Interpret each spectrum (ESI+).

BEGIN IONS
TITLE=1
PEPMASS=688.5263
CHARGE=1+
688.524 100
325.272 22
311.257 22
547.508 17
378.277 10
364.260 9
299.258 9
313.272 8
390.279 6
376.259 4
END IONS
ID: C38H75NO7P+; most likely C38H74NO7P as [M+H]+. No structure assigned. Likely class: Glycerophospholipids. Estimated probability 1.00. RT 6.9 min.
Assigned peaks: m/z 299.258 C18H35O3+; m/z 311.257 C19H35O3+; m/z 313.272 C19H37O3+; m/z 325.272 C20H37O3+; m/z 364.260 C18H39NO4P+; m/z 376.259 C19H39NO4P+; m/z 390.279 C20H41NO4P+; m/z 547.508 C36H67O3+; m/z 688.524 precursor

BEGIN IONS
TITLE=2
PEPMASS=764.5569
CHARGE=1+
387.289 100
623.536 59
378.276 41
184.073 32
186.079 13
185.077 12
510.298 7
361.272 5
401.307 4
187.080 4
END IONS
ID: Ion formula C44H79NO7P+; adduct and structure open. Estimated probability 0.93. RT 7.0 min.
Assigned peaks: m/z 184.073 C5H15NO4P+; m/z 361.272 C23H37O3+; m/z 378.276 C19H41NO4P+; m/z 387.289 C25H39O3+; m/z 401.307 C26H41O3+; m/z 510.298 C27H45NO6P+

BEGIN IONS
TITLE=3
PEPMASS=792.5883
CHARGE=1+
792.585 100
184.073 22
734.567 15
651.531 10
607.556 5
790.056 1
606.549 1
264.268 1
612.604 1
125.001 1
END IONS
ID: Lipid: PC O-38:6 (C46H82NO7P, [M+H]+). RT 6.7 min.
Assigned peaks: m/z 184.073 C5H15NO4P+; m/z 792.585 precursor

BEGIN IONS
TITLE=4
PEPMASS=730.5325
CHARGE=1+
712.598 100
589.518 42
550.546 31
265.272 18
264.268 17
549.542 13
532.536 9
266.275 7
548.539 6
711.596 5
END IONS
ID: Fragments are those of a phosphatidylethanolamine. Mass fits PE 35:2, C40H76NO8P, as [M+H]+. RT 6.7 min.
Assigned peaks: m/z 264.268 C18H34N+; m/z 548.539 C36H70NO2+; m/z 589.518 C38H69O4+

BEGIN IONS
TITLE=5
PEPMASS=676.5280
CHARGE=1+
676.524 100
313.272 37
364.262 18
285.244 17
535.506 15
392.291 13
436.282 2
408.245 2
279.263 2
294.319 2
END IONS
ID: C37H75NO7P+; most likely C37H74NO7P as [M+H]+. No structure assigned. Likely class: Glycerophospholipids. Estimated probability 0.99. RT 7.0 min.
Assigned peaks: m/z 285.244 C17H33O3+; m/z 313.272 C19H37O3+; m/z 392.291 C20H43NO4P+; m/z 436.282 C21H43NO6P+; m/z 535.506 C35H67O3+; m/z 676.524 precursor

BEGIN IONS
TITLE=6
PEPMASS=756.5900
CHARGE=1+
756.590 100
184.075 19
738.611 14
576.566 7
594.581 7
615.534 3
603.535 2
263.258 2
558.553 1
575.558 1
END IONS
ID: Tentative composition C43H83NO7P+. Estimated probability 0.54. RT 6.9 min.
Assigned peaks: m/z 594.581 C38H76NO3+; m/z 603.535 C39H71O4+; m/z 615.534 C40H71O4+; m/z 756.590 precursor

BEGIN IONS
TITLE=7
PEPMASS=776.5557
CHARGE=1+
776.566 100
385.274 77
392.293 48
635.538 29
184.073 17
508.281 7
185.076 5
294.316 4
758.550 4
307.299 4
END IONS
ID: Ion formula C45H79NO7P+; adduct and structure open. Estimated probability 1.00. RT 7.1 min.
Assigned peaks: m/z 184.073 C5H15NO4P+; m/z 294.316 C20H40N+; m/z 307.299 C21H39O+; m/z 508.281 C27H43NO6P+; m/z 758.550 C45H77NO6P+ loss of H2O; m/z 776.566 precursor

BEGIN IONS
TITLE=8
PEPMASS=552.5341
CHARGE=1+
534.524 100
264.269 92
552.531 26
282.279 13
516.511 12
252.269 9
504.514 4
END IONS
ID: Cer 18:1;O2/17:0, C35H69NO3, [M+H]+; ceramide by its class-specific fragments. Double-bond positions are not determined. RT 7.0 min.
Assigned peaks: m/z 252.269 C17H34N+; m/z 264.269 C18H34N+; m/z 282.279 C18H36NO+; m/z 516.511 C35H66NO+ loss of 2 H2O; m/z 534.524 C35H68NO2+ loss of H2O; m/z 552.531 precursor

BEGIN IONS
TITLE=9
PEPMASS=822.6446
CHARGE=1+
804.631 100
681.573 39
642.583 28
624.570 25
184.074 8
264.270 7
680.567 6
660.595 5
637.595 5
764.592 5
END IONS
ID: Lipid HexCer 42:4;O3 (C48H87NO9, [M+H]+); chains and positions are not fixed. Estimated probability 0.97. RT 7.0 min.
Assigned peaks: m/z 264.270 C18H34N+; m/z 624.570 C42H74NO2+; m/z 637.595 C44H77O2+; m/z 642.583 C42H76NO3+; m/z 660.595 C42H78NO4+; m/z 680.567 C37H78NO9+; m/z 681.573 C41H77O7+; m/z 804.631 C48H86NO8+ loss of H2O

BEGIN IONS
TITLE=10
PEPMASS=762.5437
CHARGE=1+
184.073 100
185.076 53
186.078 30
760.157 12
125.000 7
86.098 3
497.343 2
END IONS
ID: Lipid: PC O-36:7 (C44H76NO7P, [M+H]+). Sum composition; the individual chains are not resolved. RT 6.8 min.
Assigned peaks: m/z 125.000 C2H6O4P+; m/z 184.073 C5H15NO4P+

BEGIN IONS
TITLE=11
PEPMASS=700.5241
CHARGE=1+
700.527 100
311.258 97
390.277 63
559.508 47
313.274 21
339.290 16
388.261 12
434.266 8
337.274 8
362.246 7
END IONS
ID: C39H75NO7P+; most likely C39H74NO7P as [M+H]+. No structure assigned. Likely class: Glycerophospholipids. Estimated probability 1.00. RT 6.7 min.
Assigned peaks: m/z 311.258 C19H35O3+; m/z 313.274 C19H37O3+; m/z 337.274 C21H37O3+; m/z 339.290 C21H39O3+; m/z 388.261 C20H39NO4P+; m/z 390.277 C20H41NO4P+; m/z 434.266 C21H41NO6P+; m/z 559.508 C37H67O3+; m/z 700.527 precursor

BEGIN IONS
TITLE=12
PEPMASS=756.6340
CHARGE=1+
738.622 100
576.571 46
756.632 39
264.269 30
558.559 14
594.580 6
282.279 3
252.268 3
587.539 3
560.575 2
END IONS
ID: Lipid: HexCer 18:1;O2/20:0 (C44H85NO8, [M+H]+). RT 7.3 min.
Assigned peaks: m/z 264.269 C18H34N+; m/z 558.559 C38H72NO+; m/z 576.571 C38H74NO2+; m/z 594.580 C38H76NO3+; m/z 738.622 C44H84NO7+ loss of H2O; m/z 756.632 precursor

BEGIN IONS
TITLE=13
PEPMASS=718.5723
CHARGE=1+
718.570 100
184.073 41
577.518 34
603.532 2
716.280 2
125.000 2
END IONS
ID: Lipid: PC O-32:1 (C40H80NO7P, [M+H]+). RT 6.6 min.
Assigned peaks: m/z 125.000 C2H6O4P+; m/z 184.073 C5H15NO4P+; m/z 577.518 C37H69O4+; m/z 718.570 precursor

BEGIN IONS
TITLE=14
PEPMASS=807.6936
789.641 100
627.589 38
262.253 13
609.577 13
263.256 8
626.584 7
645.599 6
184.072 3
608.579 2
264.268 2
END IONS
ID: Not annotated. RT 7.0 min.

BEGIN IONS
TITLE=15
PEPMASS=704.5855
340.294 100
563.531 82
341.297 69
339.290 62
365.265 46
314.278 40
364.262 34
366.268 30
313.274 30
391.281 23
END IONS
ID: No confident match or formula. RT 7.1 min.

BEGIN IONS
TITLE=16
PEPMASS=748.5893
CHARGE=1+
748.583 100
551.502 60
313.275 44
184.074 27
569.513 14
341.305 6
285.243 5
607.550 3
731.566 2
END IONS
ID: Head-group and chain ions give monogalactosyldiacylglycerol: MGDG 16:0_16:0, C41H78O10, [M+NH4]+. Branching and the place of the chain on the backbone are not determined. RT 7.0 min.
Assigned peaks: m/z 285.243 C17H33O3+; m/z 313.275 C19H37O3+; m/z 341.305 C21H41O3+; m/z 551.502 C35H67O4+; m/z 569.513 C35H69O5+

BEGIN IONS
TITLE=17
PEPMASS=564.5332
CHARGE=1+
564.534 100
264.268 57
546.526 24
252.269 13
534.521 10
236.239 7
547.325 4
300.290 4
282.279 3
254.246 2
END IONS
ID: Cer 18:1;O2/18:1, C36H69NO3, [M+H]+; ceramide by its class-specific fragments. RT 6.6 min.
Assigned peaks: m/z 236.239 C16H30N+; m/z 252.269 C17H34N+; m/z 264.268 C18H34N+; m/z 282.279 C18H36NO+; m/z 300.290 C18H38NO2+; m/z 534.521 C35H68NO2+ loss of CH2O; m/z 546.526 C36H68NO2+ loss of H2O; m/z 564.534 precursor

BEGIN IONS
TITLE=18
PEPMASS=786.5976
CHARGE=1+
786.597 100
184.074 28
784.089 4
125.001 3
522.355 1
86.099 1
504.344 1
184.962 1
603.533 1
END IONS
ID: [M+H]+ of PC 36:2, C44H84NO8P (rule-based lipid annotation). RT 7.0 min.
Assigned peaks: m/z 125.001 C2H6O4P+; m/z 184.074 C5H15NO4P+; m/z 522.355 C26H53NO7P+; m/z 786.597 precursor

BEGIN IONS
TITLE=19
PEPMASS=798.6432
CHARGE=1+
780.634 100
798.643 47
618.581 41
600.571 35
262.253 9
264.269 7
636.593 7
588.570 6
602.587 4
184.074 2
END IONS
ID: C46H88NO9+; most likely C46H87NO9 as [M+H]+. No structure assigned. Likely class: Sphingolipids. Estimated probability 0.99. RT 7.2 min.
Assigned peaks: m/z 262.253 C18H32N+; m/z 264.269 C18H34N+; m/z 588.570 C39H74NO2+; m/z 600.571 C40H74NO2+; m/z 618.581 C40H76NO3+; m/z 636.593 C40H78NO4+; m/z 780.634 C46H86NO8+ loss of H2O; m/z 798.643 precursor

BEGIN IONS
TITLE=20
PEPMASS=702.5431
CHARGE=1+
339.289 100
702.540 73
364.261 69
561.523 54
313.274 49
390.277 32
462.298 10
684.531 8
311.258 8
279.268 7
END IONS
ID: C39H77NO7P+; most likely C39H76NO7P as [M+H]+. No structure assigned. Likely class: Glycerophospholipids. Estimated probability 1.00. RT 7.1 min.
Assigned peaks: m/z 279.268 C19H35O+; m/z 311.258 C19H35O3+; m/z 313.274 C19H37O3+; m/z 339.289 C21H39O3+; m/z 390.277 C20H41NO4P+; m/z 462.298 C23H45NO6P+; m/z 561.523 C37H69O3+; m/z 684.531 C39H75NO6P+ loss of H2O; m/z 702.540 precursor

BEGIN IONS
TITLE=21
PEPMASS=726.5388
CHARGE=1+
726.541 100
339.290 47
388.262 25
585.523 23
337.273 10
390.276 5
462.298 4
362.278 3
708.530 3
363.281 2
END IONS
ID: C41H77NO7P+; most likely C41H76NO7P as [M+H]+. No structure assigned. Likely class: Glycerophospholipids. Estimated probability 0.98. RT 6.7 min.
Assigned peaks: m/z 337.273 C21H37O3+; m/z 339.290 C21H39O3+; m/z 390.276 C20H41NO4P+; m/z 462.298 C23H45NO6P+; m/z 585.523 C39H69O3+; m/z 708.530 C41H75NO6P+ loss of H2O; m/z 726.541 precursor

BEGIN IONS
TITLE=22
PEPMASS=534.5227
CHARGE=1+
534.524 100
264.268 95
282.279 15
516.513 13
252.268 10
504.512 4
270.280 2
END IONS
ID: [M+H-H2O]+ of Cer 18:1;O2/17:0, C35H69NO3 (rule-based lipid annotation). RT 7.1 min.
Assigned peaks: m/z 252.268 C17H34N+; m/z 264.268 C18H34N+; m/z 282.279 C18H36NO+; m/z 504.512 C34H66NO+ loss of CH2O; m/z 516.513 C35H66NO+ loss of H2O; m/z 534.524 precursor

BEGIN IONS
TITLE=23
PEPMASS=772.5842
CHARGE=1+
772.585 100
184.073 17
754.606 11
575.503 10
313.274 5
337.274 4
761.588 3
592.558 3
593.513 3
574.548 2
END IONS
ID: Precursor ion composition C43H83NO8P+; no structure assigned. RT 6.7 min.
Assigned peaks: m/z 184.073 C5H15NO4P+; m/z 313.274 C19H37O3+; m/z 337.274 C21H37O3+; m/z 575.503 C37H67O4+; m/z 593.513 C37H69O5+; m/z 772.585 precursor

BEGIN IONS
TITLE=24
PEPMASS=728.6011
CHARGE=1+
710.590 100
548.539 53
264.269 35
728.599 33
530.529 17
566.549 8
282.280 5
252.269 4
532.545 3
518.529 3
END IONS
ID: HexCer 18:1;O2/18:0, C42H81NO8, [M+H]+; hexosylceramide by its class-specific fragments. RT 6.6 min.
Assigned peaks: m/z 264.269 C18H34N+; m/z 282.280 C18H36NO+; m/z 530.529 C36H68NO+; m/z 548.539 C36H70NO2+; m/z 566.549 C36H72NO3+; m/z 710.590 C42H80NO7+ loss of H2O; m/z 728.599 precursor

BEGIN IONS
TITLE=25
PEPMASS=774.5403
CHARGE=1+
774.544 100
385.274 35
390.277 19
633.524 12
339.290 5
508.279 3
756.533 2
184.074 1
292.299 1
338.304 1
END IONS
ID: C45H77NO7P+; most likely C45H76NO7P as [M+H]+. No structure assigned. Likely class: Glycerophospholipids. Estimated probability 1.00. RT 6.7 min.
Assigned peaks: m/z 339.290 C21H39O3+; m/z 508.279 C27H43NO6P+; m/z 756.533 C45H75NO6P+ loss of H2O; m/z 774.544 precursor

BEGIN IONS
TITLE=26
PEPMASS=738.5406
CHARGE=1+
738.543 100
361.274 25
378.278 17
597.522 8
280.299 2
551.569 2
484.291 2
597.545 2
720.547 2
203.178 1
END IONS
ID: C42H77NO7P+; most likely C42H76NO7P as [M+H]+. No structure assigned. Likely class: Glycerophospholipids. Estimated probability 0.97. RT 6.9 min.
Assigned peaks: m/z 203.178 C15H23+; m/z 280.299 C19H38N+; m/z 361.274 C23H37O3+; m/z 597.522 C40H69O3+; m/z 738.543 precursor

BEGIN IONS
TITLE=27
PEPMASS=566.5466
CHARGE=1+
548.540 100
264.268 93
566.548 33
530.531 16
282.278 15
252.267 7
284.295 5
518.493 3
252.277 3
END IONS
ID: Lipid: Cer 18:1;O2/18:0 (C36H71NO3, [M+H]+). RT 6.7 min.
Assigned peaks: m/z 264.268 C18H34N+; m/z 282.278 C18H36NO+; m/z 284.295 C18H38NO+; m/z 530.531 C36H68NO+ loss of 2 H2O; m/z 548.540 C36H70NO2+ loss of H2O; m/z 566.548 precursor

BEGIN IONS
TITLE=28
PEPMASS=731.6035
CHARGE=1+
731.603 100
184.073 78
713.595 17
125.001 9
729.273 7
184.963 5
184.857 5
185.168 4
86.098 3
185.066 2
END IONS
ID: [M+H]+ of SM 36:1;O2, C41H83N2O6P (rule-based lipid annotation). RT 6.6 min.
Assigned peaks: m/z 125.001 C2H6O4P+; m/z 184.073 C5H15NO4P+; m/z 713.595 C41H82N2O5P+ loss of H2O; m/z 731.603 precursor

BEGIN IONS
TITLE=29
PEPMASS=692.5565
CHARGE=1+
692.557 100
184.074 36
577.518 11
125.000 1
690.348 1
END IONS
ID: ether phosphatidylcholine; PC O-30:0; C38H78NO7P; [M+H]+. RT 6.6 min.
Assigned peaks: m/z 184.074 C5H15NO4P+; m/z 577.518 C37H69O4+; m/z 692.557 precursor

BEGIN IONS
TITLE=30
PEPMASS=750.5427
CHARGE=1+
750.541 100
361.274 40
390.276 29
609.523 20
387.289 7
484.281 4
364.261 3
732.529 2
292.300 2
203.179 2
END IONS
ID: C43H77NO7P+; most likely C43H76NO7P as [M+H]+. No structure assigned. Likely class: Glycerophospholipids. Estimated probability 0.99. RT 6.8 min.
Assigned peaks: m/z 203.179 C15H23+; m/z 292.300 C20H38N+; m/z 361.274 C23H37O3+; m/z 387.289 C25H39O3+; m/z 484.281 C25H43NO6P+; m/z 732.529 C43H75NO6P+ loss of H2O; m/z 750.541 precursor

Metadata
Sample: run type: pooled QC
Data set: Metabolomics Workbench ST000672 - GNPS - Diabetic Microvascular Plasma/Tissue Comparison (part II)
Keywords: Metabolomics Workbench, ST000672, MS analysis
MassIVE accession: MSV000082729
